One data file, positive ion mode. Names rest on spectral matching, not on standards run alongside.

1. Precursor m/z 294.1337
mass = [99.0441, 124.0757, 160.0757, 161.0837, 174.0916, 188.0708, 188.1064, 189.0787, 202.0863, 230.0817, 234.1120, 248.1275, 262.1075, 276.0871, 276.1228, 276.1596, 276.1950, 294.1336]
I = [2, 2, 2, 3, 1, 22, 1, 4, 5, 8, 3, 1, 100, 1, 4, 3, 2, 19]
Composition C15H20NO5+; not identified further. Confidence 1.00. Retention 239 s.
Peaks: m/z 188.0708 C11H10NO2+ (loss of C4H10O3) | m/z 202.0863 C12H12NO2+ (loss of C3H8O3) | m/z 230.0817 C13H12NO3+ (loss of C2H8O2) | m/z 262.1075 C14H16NO4+ (loss of CH4O) | m/z 294.1336 C15H20NO5+ precursor

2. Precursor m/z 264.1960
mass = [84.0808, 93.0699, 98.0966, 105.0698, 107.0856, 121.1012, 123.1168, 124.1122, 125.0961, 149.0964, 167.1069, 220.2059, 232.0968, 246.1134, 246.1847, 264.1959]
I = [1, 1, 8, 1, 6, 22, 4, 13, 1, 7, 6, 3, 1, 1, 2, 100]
Composition C16H26NO2+; not identified further. Confidence 1.00. Retention 241 s.
Peaks: m/z 93.0699 C7H9+ (loss of C9H17NO2) | m/z 98.0966 C6H12N+ (loss of C10H14O2) | m/z 107.0856 C8H11+ (loss of C8H15NO2) | m/z 121.1012 C9H13+ (loss of C7H13NO2) | m/z 123.1168 C9H15+ (loss of C7H11NO2) | m/z 124.1122 C8H14N+ (loss of C8H12O2) | m/z 149.0964 C10H13O+ (loss of C6H13NO) | m/z 167.1069 C10H15O2+ (loss of C6H11N) | m/z 220.2059 C15H26N+ (loss of CO2) | m/z 246.1847 C16H24NO+ (loss of H2O) | m/z 264.1959 C16H26NO2+ precursor

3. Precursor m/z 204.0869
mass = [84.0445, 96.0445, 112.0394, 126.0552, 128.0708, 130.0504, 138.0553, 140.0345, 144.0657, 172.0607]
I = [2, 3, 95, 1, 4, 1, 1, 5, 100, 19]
Composition C8H14NO5+; not identified further. Confidence 0.99. Retention 242 s.
Peaks: m/z 112.0394 C5H6NO2+ (loss of C3H8O3) | m/z 140.0345 C6H6NO3+ (loss of C2H8O2) | m/z 144.0657 C6H10NO3+ (loss of C2H4O2) | m/z 172.0607 C7H10NO4+ (loss of CH4O)

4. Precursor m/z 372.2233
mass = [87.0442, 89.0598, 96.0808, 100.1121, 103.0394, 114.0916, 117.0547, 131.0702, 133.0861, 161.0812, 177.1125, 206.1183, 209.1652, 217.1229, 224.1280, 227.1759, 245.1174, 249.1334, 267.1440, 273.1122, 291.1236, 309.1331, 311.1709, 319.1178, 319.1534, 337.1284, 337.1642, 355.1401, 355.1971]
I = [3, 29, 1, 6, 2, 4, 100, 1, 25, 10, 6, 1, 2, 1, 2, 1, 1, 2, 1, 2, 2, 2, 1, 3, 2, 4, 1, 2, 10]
Composition C15H34NO9+; not identified further. Class: Carboxylic acids and derivatives. Confidence 1.00. Retention 246 s.
Peaks: m/z 89.0598 C4H9O2+ | m/z 117.0547 C5H9O3+ | m/z 133.0861 C6H13O3+ | m/z 161.0812 C7H13O4+ | m/z 177.1125 C8H17O4+ (loss of C7H17NO5) | m/z 355.1971 C15H31O9+ (loss of NH3)

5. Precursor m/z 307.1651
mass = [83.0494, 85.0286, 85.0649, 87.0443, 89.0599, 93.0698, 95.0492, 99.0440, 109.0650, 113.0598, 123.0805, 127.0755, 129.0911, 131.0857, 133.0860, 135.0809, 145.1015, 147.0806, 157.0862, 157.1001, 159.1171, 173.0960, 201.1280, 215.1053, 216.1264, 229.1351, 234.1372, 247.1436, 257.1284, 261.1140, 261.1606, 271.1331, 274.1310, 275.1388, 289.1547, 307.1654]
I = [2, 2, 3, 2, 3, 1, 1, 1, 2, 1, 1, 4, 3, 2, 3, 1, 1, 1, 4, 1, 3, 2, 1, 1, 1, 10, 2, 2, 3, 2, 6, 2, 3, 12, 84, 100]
Likely formula C16H22N2O4 ([M+H]+, ion C16H23N2O4+). Confidence 0.89. Retention 247 s.
Peaks: m/z 127.0755 C7H11O2+ (loss of C9H12N2O2) | m/z 157.0862 C8H13O3+ (loss of C8H10N2O) | m/z 261.1606 C15H21N2O2+ (loss of CH2O2) | m/z 275.1388 C15H19N2O3+ (loss of CH4O) | m/z 289.1547 C16H21N2O3+ (loss of H2O) | m/z 307.1654 C16H23N2O4+ precursor

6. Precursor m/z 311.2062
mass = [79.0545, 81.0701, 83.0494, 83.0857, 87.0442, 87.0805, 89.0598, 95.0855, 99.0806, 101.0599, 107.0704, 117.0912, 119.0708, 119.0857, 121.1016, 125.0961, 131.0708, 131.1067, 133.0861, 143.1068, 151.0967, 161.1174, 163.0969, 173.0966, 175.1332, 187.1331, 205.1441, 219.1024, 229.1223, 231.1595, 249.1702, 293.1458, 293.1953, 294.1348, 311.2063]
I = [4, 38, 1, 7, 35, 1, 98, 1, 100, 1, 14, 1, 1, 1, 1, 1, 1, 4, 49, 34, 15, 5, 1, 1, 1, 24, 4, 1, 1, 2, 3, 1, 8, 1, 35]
Likely formula C14H30O7 ([M+H]+, ion C14H31O7+). Confidence 0.98. Retention 247 s.
Peaks: m/z 81.0701 C6H9+ | m/z 83.0857 C6H11+ | m/z 87.0442 C4H7O2+ | m/z 89.0598 C4H9O2+ | m/z 99.0806 C6H11O+ | m/z 107.0704 C4H11O3+ | m/z 133.0861 C6H13O3+ (loss of C8H18O4) | m/z 143.1068 C8H15O2+ (loss of C6H16O5) | m/z 151.0967 C6H15O4+ (loss of C8H16O3) | m/z 161.1174 C8H17O3+ (loss of C6H14O4) | m/z 205.1441 C10H21O4+ (loss of C4H10O3) | m/z 293.1953 C14H29O6+ (loss of H2O) | m/z 311.2063 C14H31O7+ precursor

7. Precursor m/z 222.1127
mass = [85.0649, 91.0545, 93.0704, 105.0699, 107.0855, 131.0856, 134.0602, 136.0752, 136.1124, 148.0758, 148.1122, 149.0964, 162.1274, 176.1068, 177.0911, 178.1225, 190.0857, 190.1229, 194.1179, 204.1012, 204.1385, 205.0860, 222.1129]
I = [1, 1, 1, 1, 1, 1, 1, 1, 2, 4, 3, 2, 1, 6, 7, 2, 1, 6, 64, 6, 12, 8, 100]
Composition C12H16NO3+; not identified further. Confidence 1.00. Retention 248 s.
Peaks: m/z 148.0758 C9H10NO+ (loss of C3H6O2) | m/z 148.1122 C10H14N+ (loss of C2H2O3) | m/z 176.1068 C11H14NO+ (loss of CH2O2) | m/z 177.0911 C11H13O2+ (loss of CH3NO) | m/z 194.1179 C11H16NO2+ (loss of CO) | m/z 204.1012 C12H14NO2+ (loss of H2O) | m/z 205.0860 C12H13O3+ (loss of NH3) | m/z 222.1129 C12H16NO3+ precursor

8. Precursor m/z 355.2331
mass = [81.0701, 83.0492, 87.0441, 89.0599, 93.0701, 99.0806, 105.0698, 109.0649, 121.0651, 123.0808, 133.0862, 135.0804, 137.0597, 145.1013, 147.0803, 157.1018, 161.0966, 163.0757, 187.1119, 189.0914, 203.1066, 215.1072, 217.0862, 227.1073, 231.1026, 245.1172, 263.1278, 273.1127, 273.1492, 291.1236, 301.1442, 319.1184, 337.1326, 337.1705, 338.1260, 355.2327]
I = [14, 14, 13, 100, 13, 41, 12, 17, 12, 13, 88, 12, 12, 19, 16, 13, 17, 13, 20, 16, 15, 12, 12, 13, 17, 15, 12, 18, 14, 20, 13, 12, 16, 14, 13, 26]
Likely formula C16H34O8 ([M+H]+, ion C16H35O8+). Confidence 0.94. Retention 249 s.
Peaks: m/z 81.0701 C6H9+ | m/z 83.0492 C5H7O+ | m/z 87.0441 C4H7O2+ | m/z 89.0599 C4H9O2+ | m/z 93.0701 C7H9+ | m/z 99.0806 C6H11O+ | m/z 105.0698 C8H9+ | m/z 109.0649 C7H9O+ | m/z 121.0651 C8H9O+ | m/z 123.0808 C8H11O+ | m/z 133.0862 C6H13O3+ | m/z 135.0804 C9H11O+ | m/z 137.0597 C8H9O2+ | m/z 145.1013 C11H13+ | m/z 147.0803 C10H11O+ | m/z 157.1018 C12H13+ (loss of C4H22O8) | m/z 161.0966 C11H13O+ (loss of C5H22O7) | m/z 163.0757 C10H11O2+ (loss of C6H24O6) | m/z 187.1119 C13H15O+ (loss of C3H20O7) | m/z 189.0914 C12H13O2+ (loss of C4H22O6) | m/z 355.2327 C16H35O8+ precursor

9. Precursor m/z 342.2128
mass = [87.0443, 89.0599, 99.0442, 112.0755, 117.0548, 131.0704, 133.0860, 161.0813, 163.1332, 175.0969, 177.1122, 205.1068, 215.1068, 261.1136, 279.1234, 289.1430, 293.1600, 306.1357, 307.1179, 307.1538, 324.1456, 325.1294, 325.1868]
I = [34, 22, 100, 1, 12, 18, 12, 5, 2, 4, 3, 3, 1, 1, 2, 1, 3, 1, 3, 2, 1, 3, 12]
Likely formula C14H28O8 ([M+NH4]+, ion C14H32NO8+). Confidence 0.99. Retention 250 s.
Ranked candidates for C14H28O8 [M+NH4]+: COC(=O)CCOCCOCCOCCOCCOCCO (23%) | other (77%)
Peaks: m/z 87.0443 C4H7O2+ | m/z 89.0599 C4H9O2+ | m/z 99.0442 C5H7O2+ | m/z 117.0548 C5H9O3+ | m/z 131.0704 C6H11O3+ | m/z 133.0860 C6H13O3+ | m/z 161.0813 C7H13O4+ (loss of C7H19NO4) | m/z 175.0969 C8H15O4+ (loss of C6H17NO4) | m/z 325.1868 C14H29O8+ (loss of NH3)

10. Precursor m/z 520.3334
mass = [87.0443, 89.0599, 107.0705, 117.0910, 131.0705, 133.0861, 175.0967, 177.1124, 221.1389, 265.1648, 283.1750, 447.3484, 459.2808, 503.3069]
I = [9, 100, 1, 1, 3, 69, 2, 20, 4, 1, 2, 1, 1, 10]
[M+NH4]+, C22H46O12, OCCOCCOCCOCCOCCOCCOCCOCCOCCOCCOCCO, undecaethylene glycol [level 2]. Class: Organic oxygen compounds / Organooxygen compounds. Retention 255 s.
Peaks: m/z 87.0443 C4H7O2+ | m/z 89.0599 C4H9O2+ from *CCOCCO | m/z 131.0705 C6H11O3+ | m/z 133.0861 C6H13O3+ from *CCOCCOCCO | m/z 175.0967 C8H15O4+ | m/z 177.1124 C8H17O4+ from *CCOCCOCCOCCO | m/z 221.1389 C10H21O5+ from *CCOCCOCCOCCOCCO | m/z 503.3069 C22H47O12+ (loss of NH3)

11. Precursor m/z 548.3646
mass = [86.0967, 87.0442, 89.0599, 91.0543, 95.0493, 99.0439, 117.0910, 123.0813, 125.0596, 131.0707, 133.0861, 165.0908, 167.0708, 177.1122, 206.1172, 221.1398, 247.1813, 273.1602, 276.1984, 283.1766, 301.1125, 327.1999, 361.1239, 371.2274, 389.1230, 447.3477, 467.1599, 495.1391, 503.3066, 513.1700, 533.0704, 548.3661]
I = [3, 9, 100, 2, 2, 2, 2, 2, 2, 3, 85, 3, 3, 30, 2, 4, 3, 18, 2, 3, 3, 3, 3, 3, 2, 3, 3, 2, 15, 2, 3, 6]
Likely formula C24H50O12 ([M+NH4]+, ion C24H54NO12+). Class: Organooxygen compounds. Confidence 0.92. Retention 256 s.
Ranked candidates for C24H50O12 [M+NH4]+: CCOCCOCCOCCOCCOCCOCCOCCOCCOCCOCCOCCO (in silico) (13%) | other (87%)
Peaks: m/z 87.0442 C4H7O2+ | m/z 89.0599 C4H9O2+ | m/z 133.0861 C6H13O3+ | m/z 177.1122 C8H17O4+ | m/z 503.3066 C22H47O12+ (loss of C2H7N) | m/z 548.3661 C24H54NO12+ precursor

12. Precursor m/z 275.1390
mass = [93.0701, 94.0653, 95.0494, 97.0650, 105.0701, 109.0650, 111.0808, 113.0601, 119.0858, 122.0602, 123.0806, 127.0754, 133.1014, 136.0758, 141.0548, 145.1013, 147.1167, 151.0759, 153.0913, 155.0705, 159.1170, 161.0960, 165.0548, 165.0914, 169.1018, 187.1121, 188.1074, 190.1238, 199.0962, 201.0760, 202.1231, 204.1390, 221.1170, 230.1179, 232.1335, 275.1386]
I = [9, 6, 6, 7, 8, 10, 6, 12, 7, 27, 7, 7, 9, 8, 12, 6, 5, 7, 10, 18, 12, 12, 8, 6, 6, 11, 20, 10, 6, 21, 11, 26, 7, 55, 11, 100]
Composition C15H19N2O3+; not identified further. Confidence 1.00. Retention 256 s.
Peaks: m/z 93.0701 C7H9+ (loss of C8H10N2O3) | m/z 94.0653 C6H8N+ (loss of C9H11NO3) | m/z 95.0494 C6H7O+ (loss of C9H12N2O2) | m/z 97.0650 C6H9O+ (loss of C9H10N2O2) | m/z 105.0701 C8H9+ (loss of C7H10N2O3) | m/z 109.0650 C7H9O+ (loss of C8H10N2O2) | m/z 111.0808 C7H11O+ (loss of C8H8N2O2) | m/z 113.0601 C6H9O2+ (loss of C9H10N2O) | m/z 119.0858 C9H11+ (loss of C6H8N2O3) | m/z 122.0602 C7H8NO+ (loss of C8H11NO2) | m/z 123.0806 C8H11O+ (loss of C7H8N2O2) | m/z 127.0754 C7H11O2+ (loss of C8H8N2O) | m/z 133.1014 C10H13+ (loss of C5H6N2O3) | m/z 136.0758 C8H10NO+ (loss of C7H9NO2) | m/z 141.0548 C7H9O3+ (loss of C8H10N2) | m/z 145.1013 C11H13+ (loss of C4H6N2O3) | m/z 147.1167 C11H15+ (loss of C4H4N2O3) | m/z 151.0759 C9H11O2+ (loss of C6H8N2O) | m/z 153.0913 C9H13O2+ (loss of C6H6N2O) | m/z 155.0705 C8H11O3+ (loss of C7H8N2) | m/z 159.1170 C12H15+ (loss of C3H4N2O3) | m/z 161.0960 C11H13O+ (loss of C4H6N2O2) | m/z 165.0548 C9H9O3+ (loss of C6H10N2) | m/z 165.0914 C10H13O2+ (loss of C5H6N2O) | m/z 169.1018 C13H13+ (loss of C2H6N2O3) | m/z 187.1121 C13H15O+ (loss of C2H4N2O2) | m/z 188.1074 C12H14NO+ (loss of C3H5NO2) | m/z 190.1238 C12H16NO+ (loss of C3H3NO2) | m/z 202.1231 C13H16NO+ (loss of C2H3NO2) | m/z 204.1390 C13H18NO+ (loss of C2HNO2) | m/z 221.1170 C13H17O3+ (loss of C2H2N2) | m/z 230.1179 C14H16NO2+ (loss of CH3NO) | m/z 232.1335 C14H18NO2+ (loss of HNCO) | m/z 275.1386 C15H19N2O3+ precursor

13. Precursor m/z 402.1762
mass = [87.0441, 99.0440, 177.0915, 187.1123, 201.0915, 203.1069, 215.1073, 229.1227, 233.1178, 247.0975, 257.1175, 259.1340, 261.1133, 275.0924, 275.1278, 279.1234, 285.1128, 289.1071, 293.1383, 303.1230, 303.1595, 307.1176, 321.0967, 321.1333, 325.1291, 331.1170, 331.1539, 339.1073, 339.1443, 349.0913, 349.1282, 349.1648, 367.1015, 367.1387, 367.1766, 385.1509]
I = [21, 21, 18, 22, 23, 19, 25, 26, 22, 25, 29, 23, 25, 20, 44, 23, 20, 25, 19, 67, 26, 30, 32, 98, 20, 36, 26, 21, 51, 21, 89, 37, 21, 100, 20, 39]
Likely formula C18H24O9 ([M+NH4]+, ion C18H28NO9+). Confidence 0.97. Retention 258 s.
Peaks: m/z 87.0441 C4H7O2+ | m/z 99.0440 C5H7O2+ | m/z 177.0915 C11H13O2+ | m/z 187.1123 C13H15O+ | m/z 201.0915 C13H13O2+ | m/z 203.1069 C13H15O2+ (loss of C5H13NO7) | m/z 215.1073 C14H15O2+ (loss of C4H13NO7) | m/z 229.1227 C15H17O2+ (loss of C3H11NO7) | m/z 233.1178 C14H17O3+ (loss of C4H11NO6) | m/z 257.1175 C16H17O3+ (loss of C2H11NO6) | m/z 259.1340 C16H19O3+ (loss of C2H9NO6) | m/z 261.1133 C15H17O4+ (loss of C3H11NO5) | m/z 275.0924 C15H15O5+ (loss of C3H13NO4) | m/z 275.1278 C16H19O4+ (loss of C2H9NO5) | m/z 279.1234 C15H19O5+ (loss of C3H9NO4) | m/z 285.1128 C17H17O4+ (loss of CH11NO5) | m/z 289.1071 C16H17O5+ (loss of C2H11NO4) | m/z 293.1383 C16H21O5+ (loss of C2H7NO4) | m/z 303.1230 C17H19O5+ (loss of CH9NO4) | m/z 307.1176 C16H19O6+ (loss of C2H9NO3) | m/z 321.0967 C16H17O7+ (loss of C2H11NO2) | m/z 321.1333 C17H21O6+ (loss of CH7NO3) | m/z 325.1291 C16H21O7+ (loss of C2H7NO2) | m/z 339.1073 C16H19O8+ (loss of C2H9NO) | m/z 339.1443 C17H23O7+ (loss of CH5NO2) | m/z 349.1282 C18H21O7+ (loss of 2 H2O + NH3) | m/z 367.1387 C18H23O8+ (loss of H2O + NH3) | m/z 385.1509 C18H25O9+ (loss of NH3)

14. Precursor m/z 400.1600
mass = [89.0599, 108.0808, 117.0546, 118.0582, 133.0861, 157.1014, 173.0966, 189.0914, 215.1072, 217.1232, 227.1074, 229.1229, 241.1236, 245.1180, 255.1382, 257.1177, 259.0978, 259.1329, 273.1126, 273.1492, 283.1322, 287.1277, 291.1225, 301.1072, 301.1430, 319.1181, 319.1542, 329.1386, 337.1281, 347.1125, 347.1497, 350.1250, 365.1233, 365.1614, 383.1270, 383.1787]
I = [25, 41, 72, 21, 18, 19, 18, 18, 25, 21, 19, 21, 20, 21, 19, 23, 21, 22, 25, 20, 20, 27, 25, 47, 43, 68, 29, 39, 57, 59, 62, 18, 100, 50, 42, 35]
Composition C18H26NO9+; not identified further. Confidence 1.00. Retention 259 s.
Peaks: m/z 89.0599 C4H9O2+ | m/z 117.0546 C5H9O3+ | m/z 133.0861 C6H13O3+ | m/z 157.1014 C12H13+ | m/z 173.0966 C12H13O+ | m/z 189.0914 C12H13O2+ | m/z 215.1072 C14H15O2+ (loss of C4H11NO7) | m/z 217.1232 C14H17O2+ (loss of C4H9NO7) | m/z 227.1074 C15H15O2+ (loss of C3H11NO7) | m/z 229.1229 C15H17O2+ (loss of C3H9NO7) | m/z 245.1180 C15H17O3+ (loss of C3H9NO6) | m/z 255.1382 C17H19O2+ (loss of CH7NO7) | m/z 257.1177 C16H17O3+ (loss of C2H9NO6) | m/z 259.0978 C15H15O4+ (loss of C3H11NO5) | m/z 259.1329 C16H19O3+ (loss of C2H7NO6) | m/z 273.1126 C16H17O4+ (loss of C2H9NO5) | m/z 273.1492 C17H21O3+ (loss of CH5NO6) | m/z 287.1277 C17H19O4+ (loss of CH7NO5) | m/z 291.1225 C16H19O5+ (loss of C2H7NO4) | m/z 301.1072 C17H17O5+ (loss of CH9NO4) | m/z 319.1181 C17H19O6+ (loss of CH7NO3) | m/z 337.1281 C17H21O7+ (loss of CH5NO2) | m/z 347.1125 C18H19O7+ (loss of 2 H2O + NH3) | m/z 365.1233 C18H21O8+ (loss of H2O + NH3)

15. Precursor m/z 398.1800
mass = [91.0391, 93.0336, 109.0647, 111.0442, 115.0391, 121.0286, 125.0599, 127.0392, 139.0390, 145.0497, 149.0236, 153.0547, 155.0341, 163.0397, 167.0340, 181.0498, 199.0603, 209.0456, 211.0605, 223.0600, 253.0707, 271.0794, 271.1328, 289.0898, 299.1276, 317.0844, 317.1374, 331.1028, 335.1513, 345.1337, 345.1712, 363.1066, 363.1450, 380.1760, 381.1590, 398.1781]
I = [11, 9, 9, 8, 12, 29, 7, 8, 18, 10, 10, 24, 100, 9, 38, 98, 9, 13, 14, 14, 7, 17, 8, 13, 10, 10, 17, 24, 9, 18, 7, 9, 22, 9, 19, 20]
Likely formula C19H24O8 ([M+NH4]+, ion C19H28NO8+). Confidence 0.94. Retention 259 s.
Peaks: m/z 91.0391 C3H7O3+ | m/z 93.0336 C6H5O+ | m/z 109.0647 C7H9O+ | m/z 111.0442 C6H7O2+ | m/z 115.0391 C5H7O3+ | m/z 121.0286 C7H5O2+ | m/z 125.0599 C7H9O2+ | m/z 127.0392 C6H7O3+ | m/z 139.0390 C7H7O3+ | m/z 145.0497 C6H9O4+ | m/z 149.0236 C8H5O3+ | m/z 153.0547 C8H9O3+ | m/z 155.0341 C7H7O4+ | m/z 163.0397 C9H7O3+ | m/z 167.0340 C8H7O4+ | m/z 181.0498 C9H9O4+ | m/z 199.0603 C9H11O5+ (loss of C10H17NO3) | m/z 209.0456 C10H9O5+ (loss of C9H19NO3) | m/z 211.0605 C10H11O5+ (loss of C9H17NO3) | m/z 223.0600 C11H11O5+ (loss of C8H17NO3) | m/z 253.0707 C12H13O6+ (loss of C7H15NO2) | m/z 271.1328 C17H19O3+ (loss of C2H9NO5) | m/z 299.1276 C18H19O4+ (loss of CH9NO4) | m/z 345.1337 C19H21O6+ (loss of 2 H2O + NH3) | m/z 363.1450 C19H23O7+ (loss of H2O + NH3) | m/z 398.1781 C19H28NO8+ precursor

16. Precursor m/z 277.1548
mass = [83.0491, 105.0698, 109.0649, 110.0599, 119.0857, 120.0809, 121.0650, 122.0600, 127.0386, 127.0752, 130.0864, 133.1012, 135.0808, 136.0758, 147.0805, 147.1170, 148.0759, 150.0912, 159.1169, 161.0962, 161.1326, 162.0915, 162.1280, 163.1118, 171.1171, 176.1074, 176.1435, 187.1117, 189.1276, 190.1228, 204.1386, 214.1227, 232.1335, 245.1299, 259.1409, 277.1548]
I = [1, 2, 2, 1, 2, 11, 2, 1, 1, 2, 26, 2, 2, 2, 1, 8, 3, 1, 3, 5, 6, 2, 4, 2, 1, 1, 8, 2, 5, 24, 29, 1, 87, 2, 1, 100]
Composition C15H21N2O3+; not identified further. Confidence 1.00. Retention 260 s.
Peaks: m/z 120.0809 C8H10N+ (loss of C7H11NO3) | m/z 130.0864 C6H12NO2+ (loss of C9H9NO) | m/z 147.1170 C11H15+ (loss of C4H6N2O3) | m/z 161.0962 C11H13O+ (loss of C4H8N2O2) | m/z 161.1326 C12H17+ (loss of C3H4N2O3) | m/z 162.1280 C11H16N+ (loss of C4H5NO3) | m/z 176.1435 C12H18N+ (loss of C3H3NO3) | m/z 189.1276 C13H17O+ (loss of C2H4N2O2) | m/z 190.1228 C12H16NO+ (loss of C3H5NO2) | m/z 204.1386 C13H18NO+ (loss of C2H3NO2) | m/z 232.1335 C14H18NO2+ (loss of CH3NO) | m/z 277.1548 C15H21N2O3+ precursor

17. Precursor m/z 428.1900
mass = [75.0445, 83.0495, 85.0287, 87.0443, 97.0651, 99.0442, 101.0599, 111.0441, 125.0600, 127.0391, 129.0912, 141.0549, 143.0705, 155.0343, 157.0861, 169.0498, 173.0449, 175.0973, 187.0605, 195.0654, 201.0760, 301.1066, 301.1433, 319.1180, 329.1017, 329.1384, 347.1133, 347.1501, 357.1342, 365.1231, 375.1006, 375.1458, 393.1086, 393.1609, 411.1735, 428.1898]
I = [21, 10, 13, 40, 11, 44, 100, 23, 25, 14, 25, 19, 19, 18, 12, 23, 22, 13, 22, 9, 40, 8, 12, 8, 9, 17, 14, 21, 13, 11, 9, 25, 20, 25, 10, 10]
Likely formula C20H26O9 ([M+NH4]+, ion C20H30NO9+). Confidence 0.93. Retention 260 s.
Peaks: m/z 75.0445 C3H7O2+ | m/z 83.0495 C5H7O+ | m/z 85.0287 C4H5O2+ | m/z 87.0443 C4H7O2+ | m/z 97.0651 C6H9O+ | m/z 99.0442 C5H7O2+ | m/z 101.0599 C5H9O2+ | m/z 111.0441 C6H7O2+ | m/z 125.0600 C7H9O2+ | m/z 127.0391 C6H7O3+ | m/z 129.0912 C7H13O2+ | m/z 141.0549 C7H9O3+ | m/z 143.0705 C7H11O3+ | m/z 155.0343 C7H7O4+ | m/z 157.0861 C8H13O3+ | m/z 169.0498 C8H9O4+ | m/z 173.0449 C7H9O5+ | m/z 175.0973 C8H15O4+ | m/z 187.0605 C8H11O5+ | m/z 195.0654 C10H11O4+ | m/z 201.0760 C9H13O5+ | m/z 301.1066 C17H17O5+ (loss of C3H13NO4) | m/z 301.1433 C18H21O4+ (loss of C2H9NO5) | m/z 319.1180 C17H19O6+ (loss of C3H11NO3) | m/z 329.1017 C18H17O6+ (loss of C2H13NO3) | m/z 329.1384 C19H21O5+ (loss of CH9NO4) | m/z 347.1133 C18H19O7+ (loss of C2H11NO2) | m/z 347.1501 C19H23O6+ (loss of CH7NO3) | m/z 357.1342 C20H21O6+ (loss of H9NO3) | m/z 365.1231 C18H21O8+ (loss of C2H9NO) | m/z 428.1898 C20H30NO9+ precursor

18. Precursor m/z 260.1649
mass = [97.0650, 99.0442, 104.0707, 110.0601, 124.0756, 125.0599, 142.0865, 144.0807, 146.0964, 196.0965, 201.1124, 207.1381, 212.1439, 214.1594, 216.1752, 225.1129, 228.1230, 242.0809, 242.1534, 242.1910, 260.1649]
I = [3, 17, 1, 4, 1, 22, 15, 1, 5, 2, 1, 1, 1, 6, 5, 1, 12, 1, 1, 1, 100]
Composition C16H22NO2+; not identified further. Confidence 0.98. Retention 260 s.
Peaks: m/z 97.0650 C6H9O+ (loss of C10H13NO) | m/z 99.0442 C5H7O2+ (loss of C11H15N) | m/z 104.0707 C4H10NO2+ (loss of C12H12) | m/z 110.0601 C6H8NO+ (loss of C10H14O) | m/z 125.0599 C7H9O2+ (loss of C9H13N) | m/z 142.0865 C7H12NO2+ (loss of C9H10) | m/z 144.0807 C10H10N+ (loss of C6H12O2) | m/z 146.0964 C10H12N+ (loss of C6H10O2) | m/z 212.1439 C15H18N+ (loss of CH4O2) | m/z 214.1594 C15H20N+ (loss of CH2O2) | m/z 216.1752 C15H22N+ (loss of CO2) | m/z 242.1534 C16H20NO+ (loss of H2O) | m/z 260.1649 C16H22NO2+ precursor

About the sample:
Source given for the study: environmental samples
Acquired on: Q Exactive
Setting: coral reef, Moorea
Extract: solid-phase extraction (PPL)
Material: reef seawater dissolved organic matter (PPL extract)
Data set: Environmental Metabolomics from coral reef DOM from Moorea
